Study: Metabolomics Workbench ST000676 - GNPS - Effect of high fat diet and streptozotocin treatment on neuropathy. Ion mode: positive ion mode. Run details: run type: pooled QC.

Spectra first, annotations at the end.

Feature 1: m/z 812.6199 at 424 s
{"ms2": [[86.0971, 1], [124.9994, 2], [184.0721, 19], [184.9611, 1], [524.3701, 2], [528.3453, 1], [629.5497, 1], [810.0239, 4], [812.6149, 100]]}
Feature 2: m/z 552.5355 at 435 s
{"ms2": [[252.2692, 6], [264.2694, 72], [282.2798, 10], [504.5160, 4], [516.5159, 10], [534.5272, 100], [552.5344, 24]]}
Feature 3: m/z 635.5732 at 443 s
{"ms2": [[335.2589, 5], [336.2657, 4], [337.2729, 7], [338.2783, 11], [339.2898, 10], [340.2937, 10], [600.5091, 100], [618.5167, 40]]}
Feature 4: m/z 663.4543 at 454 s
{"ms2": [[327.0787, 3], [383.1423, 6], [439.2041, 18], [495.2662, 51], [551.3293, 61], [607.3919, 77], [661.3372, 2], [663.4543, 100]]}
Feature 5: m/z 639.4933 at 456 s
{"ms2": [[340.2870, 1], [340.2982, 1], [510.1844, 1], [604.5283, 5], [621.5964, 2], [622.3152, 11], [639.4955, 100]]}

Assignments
1 (812.6199): PC 38:3, C46H86NO8P, [M+H]+; phosphatidylcholine by its class-specific fragments. Sum composition; the individual chains are not resolved.
Peaks: m/z 812.6149 C46H87NO8P+ precursor; m/z 524.3701 C26H55NO7P+; m/z 184.0721 C9H12O4+•; m/z 124.9994 C2H6O4P+
2 (552.5355): Lipid: Cer 18:1;O2/17:0 (C35H69NO3, [M+H]+).
Peaks: m/z 552.5344 C35H70NO3+ precursor; m/z 534.5272 C35H68NO2+ loss of H2O; m/z 516.5159 C35H66NO+ loss of 2 H2O; m/z 282.2798 C18H36NO+; m/z 264.2694 C18H34N+; m/z 252.2692 C17H34N+
3 (635.5732): Unassigned.
4 (663.4543): Level 2: Tris(2,4-di-tert-butylphenyl)phosphate | C42H63O4P | [M+H]+ | CC(C)(C)c1ccc(OP(=O)(Oc2ccc(C(C)(C)C)cc2C(C)(C)C)Oc2ccc(C(C)(C)C)cc2C(C)(C)C)c(C(C)(C)C)c1 No standard was run, so an isomer is possible.
Peaks: m/z 663.4543 C42H64O4P+ precursor; m/z 607.3919 C38H56O4P+ loss of C4H8; m/z 551.3293 C34H48O4P+ loss of C8H16; m/z 495.2662 C30H40O4P+ loss of C12H24; m/z 439.2041 C26H32O4P+; m/z 383.1423 C22H24O4P+
5 (639.4933): No annotation.
